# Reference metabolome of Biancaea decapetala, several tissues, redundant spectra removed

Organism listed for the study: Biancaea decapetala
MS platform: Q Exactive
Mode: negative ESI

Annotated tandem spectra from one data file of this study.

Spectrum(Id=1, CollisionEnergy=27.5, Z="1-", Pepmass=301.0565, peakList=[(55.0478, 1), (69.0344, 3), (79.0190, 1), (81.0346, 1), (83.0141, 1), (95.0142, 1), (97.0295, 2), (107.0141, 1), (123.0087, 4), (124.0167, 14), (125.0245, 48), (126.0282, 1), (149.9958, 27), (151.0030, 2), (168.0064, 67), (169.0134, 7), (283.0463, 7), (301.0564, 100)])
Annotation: Likely formula C12H14O9 ([M-H]-, ion C12H13O9-).

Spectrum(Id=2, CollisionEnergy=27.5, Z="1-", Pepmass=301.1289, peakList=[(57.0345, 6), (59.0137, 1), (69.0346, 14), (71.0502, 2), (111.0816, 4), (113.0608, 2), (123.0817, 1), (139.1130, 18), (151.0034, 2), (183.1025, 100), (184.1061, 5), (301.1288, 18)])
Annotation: Best ion formula, uncertain: C14H21O7-.

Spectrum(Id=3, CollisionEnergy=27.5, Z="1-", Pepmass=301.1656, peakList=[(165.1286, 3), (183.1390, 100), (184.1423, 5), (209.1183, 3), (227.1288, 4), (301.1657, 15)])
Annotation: Main product ions: 227.1288 C12H19O4-, 183.1390 C11H19O2-. Likely formula C15H26O6 ([M-H]-, ion C15H25O6-).

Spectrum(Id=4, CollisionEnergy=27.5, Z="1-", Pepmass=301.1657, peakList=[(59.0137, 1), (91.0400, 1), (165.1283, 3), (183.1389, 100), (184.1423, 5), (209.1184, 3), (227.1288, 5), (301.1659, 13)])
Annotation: Assigned ions: 227.1288 C12H19O4-, 183.1389 C11H19O2-. Likely formula C15H26O6 ([M-H]-, ion C15H25O6-).

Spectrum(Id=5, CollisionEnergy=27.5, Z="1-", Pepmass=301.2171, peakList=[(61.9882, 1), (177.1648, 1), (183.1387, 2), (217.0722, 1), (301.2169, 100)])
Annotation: The ion is C20H29O2-.

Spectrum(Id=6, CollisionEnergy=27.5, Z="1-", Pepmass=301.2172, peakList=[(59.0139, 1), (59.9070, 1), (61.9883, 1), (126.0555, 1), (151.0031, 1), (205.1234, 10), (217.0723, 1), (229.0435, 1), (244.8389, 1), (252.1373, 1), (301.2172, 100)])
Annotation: The ion is C20H29O2-.

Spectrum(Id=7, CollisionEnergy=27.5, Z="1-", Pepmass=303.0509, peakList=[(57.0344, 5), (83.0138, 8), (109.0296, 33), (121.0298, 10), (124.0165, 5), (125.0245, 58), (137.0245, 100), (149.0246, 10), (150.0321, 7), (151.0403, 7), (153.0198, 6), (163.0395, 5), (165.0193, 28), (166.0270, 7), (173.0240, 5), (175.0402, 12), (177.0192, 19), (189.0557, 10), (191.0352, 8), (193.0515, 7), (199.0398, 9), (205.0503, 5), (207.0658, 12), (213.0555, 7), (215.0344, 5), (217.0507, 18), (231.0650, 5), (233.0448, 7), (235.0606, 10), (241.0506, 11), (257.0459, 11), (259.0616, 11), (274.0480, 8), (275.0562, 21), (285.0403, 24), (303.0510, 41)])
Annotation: Fragments: 285.0403 C15H9O6-, 275.0562 C14H11O6-, 165.0193 C8H5O4-, 137.0245 C7H5O3-, 125.0245 C6H5O3-, 109.0296 C6H5O2-. The ion is C15H11O7-.

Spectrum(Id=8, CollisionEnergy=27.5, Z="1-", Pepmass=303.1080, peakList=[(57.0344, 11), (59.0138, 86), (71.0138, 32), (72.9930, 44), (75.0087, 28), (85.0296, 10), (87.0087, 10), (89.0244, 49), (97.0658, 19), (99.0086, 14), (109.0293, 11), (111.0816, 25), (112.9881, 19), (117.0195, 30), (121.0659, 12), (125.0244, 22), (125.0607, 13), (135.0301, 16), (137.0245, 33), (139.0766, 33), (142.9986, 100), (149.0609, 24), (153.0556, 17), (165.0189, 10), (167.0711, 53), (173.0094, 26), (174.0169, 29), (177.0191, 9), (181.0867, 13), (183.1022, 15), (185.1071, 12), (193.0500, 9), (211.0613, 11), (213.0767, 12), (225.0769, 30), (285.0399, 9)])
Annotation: The ion is C13H19O8-.

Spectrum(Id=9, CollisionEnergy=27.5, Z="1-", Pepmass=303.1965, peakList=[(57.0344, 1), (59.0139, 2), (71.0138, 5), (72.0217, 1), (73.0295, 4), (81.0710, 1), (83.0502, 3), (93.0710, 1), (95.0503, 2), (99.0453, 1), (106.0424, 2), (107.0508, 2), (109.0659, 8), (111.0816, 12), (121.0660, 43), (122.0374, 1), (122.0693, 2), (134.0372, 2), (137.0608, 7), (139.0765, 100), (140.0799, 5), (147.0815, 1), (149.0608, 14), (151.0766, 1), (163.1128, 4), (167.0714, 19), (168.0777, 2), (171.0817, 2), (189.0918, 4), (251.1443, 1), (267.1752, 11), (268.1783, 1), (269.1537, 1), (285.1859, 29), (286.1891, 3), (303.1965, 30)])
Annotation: The ion is C19H27O3-.

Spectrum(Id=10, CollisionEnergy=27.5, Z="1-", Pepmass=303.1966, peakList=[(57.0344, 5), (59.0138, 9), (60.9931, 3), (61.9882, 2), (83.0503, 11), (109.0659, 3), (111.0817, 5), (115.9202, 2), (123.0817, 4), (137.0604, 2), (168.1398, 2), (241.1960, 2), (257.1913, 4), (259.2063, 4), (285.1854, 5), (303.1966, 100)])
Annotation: The ion is C19H27O3-.

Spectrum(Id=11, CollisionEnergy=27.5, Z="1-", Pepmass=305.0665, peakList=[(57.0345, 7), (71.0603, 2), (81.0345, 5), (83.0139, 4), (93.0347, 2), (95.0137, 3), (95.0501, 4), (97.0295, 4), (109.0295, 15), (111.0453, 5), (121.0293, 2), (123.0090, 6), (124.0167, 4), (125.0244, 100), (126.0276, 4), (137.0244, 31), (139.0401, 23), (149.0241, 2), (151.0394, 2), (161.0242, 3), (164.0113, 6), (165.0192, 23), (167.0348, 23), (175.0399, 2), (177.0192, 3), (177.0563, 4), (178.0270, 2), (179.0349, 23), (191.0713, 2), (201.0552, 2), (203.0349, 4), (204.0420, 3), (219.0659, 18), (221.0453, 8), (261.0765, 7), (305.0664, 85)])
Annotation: Peaks explained: 179.0349 C9H7O4-, 137.0244 C7H5O3-, 125.0244 C6H5O3-. [M-H]- of Epigallocatechin (C15H14O7); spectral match. Oc1cc(O)c2c(c1)OC(c1cc(O)c(O)c(O)c1)C(O)C2. Belongs to Flavonoids.

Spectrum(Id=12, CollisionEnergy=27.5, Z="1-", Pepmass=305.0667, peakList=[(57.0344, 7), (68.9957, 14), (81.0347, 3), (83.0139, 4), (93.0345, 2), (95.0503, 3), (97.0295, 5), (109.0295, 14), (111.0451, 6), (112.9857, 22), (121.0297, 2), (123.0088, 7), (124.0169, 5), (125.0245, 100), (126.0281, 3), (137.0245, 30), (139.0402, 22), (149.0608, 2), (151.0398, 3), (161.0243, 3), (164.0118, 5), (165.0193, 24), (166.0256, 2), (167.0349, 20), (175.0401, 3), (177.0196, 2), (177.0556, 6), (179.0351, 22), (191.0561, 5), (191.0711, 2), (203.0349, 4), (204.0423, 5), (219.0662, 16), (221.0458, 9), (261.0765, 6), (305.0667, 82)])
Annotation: Fragment formulas: 137.0245 C7H5O3-, 125.0245 C6H5O3-. [M-H]-, C15H14O7, Oc1cc(O)c2c(c1)OC(c1cc(O)c(O)c(O)c1)C(O)C2, Epigallocatechin [level 2]. Compound class: Phenylpropanoids and polyketides / Flavonoids.

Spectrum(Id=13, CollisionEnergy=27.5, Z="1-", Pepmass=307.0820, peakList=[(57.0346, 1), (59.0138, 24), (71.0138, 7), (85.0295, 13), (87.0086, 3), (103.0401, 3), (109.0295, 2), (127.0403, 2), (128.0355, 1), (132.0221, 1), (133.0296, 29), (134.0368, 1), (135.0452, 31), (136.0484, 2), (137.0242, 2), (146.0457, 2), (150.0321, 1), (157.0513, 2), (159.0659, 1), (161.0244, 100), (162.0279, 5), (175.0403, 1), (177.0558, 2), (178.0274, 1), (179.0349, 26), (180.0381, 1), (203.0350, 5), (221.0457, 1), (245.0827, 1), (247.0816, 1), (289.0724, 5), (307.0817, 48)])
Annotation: Fragments: 179.0349 C9H7O4-, 161.0244 C9H5O3-, 135.0452 C8H7O2-, 133.0296 C8H5O2-, 85.0295 C4H5O2-, 59.0138 C2H3O2-. Likely formula C15H16O7 ([M-H]-, ion C15H15O7-).

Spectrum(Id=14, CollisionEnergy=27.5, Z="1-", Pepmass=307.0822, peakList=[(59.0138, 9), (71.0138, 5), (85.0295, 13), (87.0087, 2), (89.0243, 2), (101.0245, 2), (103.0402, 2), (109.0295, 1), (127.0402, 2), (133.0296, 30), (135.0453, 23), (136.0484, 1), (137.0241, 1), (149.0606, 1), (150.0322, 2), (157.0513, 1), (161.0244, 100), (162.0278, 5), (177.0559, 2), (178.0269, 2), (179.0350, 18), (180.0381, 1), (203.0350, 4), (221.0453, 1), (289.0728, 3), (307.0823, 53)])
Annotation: Assigned ions: 161.0244 C9H5O3-, 135.0453 C8H7O2-, 133.0296 C8H5O2-. Likely formula C15H16O7 ([M-H]-, ion C15H15O7-). Likely class: Cinnamic acids and derivatives.

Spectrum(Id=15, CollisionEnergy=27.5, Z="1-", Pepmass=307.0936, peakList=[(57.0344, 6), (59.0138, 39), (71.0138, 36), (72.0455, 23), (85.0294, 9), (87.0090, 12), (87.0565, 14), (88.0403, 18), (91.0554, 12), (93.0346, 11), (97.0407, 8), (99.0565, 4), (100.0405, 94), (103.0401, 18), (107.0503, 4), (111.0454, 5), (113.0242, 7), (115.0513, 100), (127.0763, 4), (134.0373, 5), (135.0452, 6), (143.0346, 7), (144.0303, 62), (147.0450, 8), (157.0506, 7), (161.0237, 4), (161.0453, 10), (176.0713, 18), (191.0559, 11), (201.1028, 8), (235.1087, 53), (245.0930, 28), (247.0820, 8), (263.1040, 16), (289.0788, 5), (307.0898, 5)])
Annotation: Likely formula C14H16N2O6 ([M-H]-, ion C14H15N2O6-). Likely class: Carboxylic acids and derivatives.

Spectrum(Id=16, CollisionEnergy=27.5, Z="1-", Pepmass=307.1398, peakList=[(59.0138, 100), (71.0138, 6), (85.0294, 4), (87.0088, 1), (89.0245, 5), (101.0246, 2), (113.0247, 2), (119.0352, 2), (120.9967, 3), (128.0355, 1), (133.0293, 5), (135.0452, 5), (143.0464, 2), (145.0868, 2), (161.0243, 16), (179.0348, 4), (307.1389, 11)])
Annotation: Peaks explained: 161.0243 C9H5O3-, 135.0452 C8H7O2-, 133.0293 C8H5O2-, 89.0245 C3H5O3-, 71.0138 C3H3O2-, 59.0138 C2H3O2-. Likely formula C13H24O8 ([M-H]-, ion C13H23O8-). Likely class: Fatty Acyls.

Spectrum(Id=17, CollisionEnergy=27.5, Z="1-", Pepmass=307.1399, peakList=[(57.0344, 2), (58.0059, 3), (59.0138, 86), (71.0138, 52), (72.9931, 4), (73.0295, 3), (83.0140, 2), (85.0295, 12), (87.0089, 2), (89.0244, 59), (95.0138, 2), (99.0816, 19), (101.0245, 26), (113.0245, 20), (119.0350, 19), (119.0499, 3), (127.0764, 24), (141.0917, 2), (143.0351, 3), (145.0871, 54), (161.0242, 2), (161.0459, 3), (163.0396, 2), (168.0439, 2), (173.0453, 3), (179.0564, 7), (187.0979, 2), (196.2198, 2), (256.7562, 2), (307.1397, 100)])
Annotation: Fragments: 145.0871 C7H13O3-, 89.0244 C3H5O3-, 71.0138 C3H3O2-, 59.0138 C2H3O2-. Likely formula C13H24O8 ([M-H]-, ion C13H23O8-). Likely class: Fatty Acyls.

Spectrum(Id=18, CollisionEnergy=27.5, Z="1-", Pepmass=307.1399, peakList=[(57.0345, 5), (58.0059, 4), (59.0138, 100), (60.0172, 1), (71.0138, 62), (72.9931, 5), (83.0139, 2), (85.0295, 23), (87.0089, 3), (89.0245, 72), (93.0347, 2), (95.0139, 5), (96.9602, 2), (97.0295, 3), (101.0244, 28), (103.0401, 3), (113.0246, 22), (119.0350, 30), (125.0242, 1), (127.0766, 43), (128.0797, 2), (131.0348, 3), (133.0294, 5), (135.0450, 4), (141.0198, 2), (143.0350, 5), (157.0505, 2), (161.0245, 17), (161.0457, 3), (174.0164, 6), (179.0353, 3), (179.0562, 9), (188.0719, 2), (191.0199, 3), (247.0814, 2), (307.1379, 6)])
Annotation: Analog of 2-methylidene-4-[(2R,3R,4S,5S,6R)-3,4,5-trihydroxy-6-(hydroxymethyl)oxan-2-yl]oxybutanoic acid (C=C(CCOC1OC(CO)C(O)C(O)C1O)C(=O)O); mass difference +30.0470, +C2H6. Ion C13H23O8-, neutral C13H24O8. The scaffold is a hypothesis.
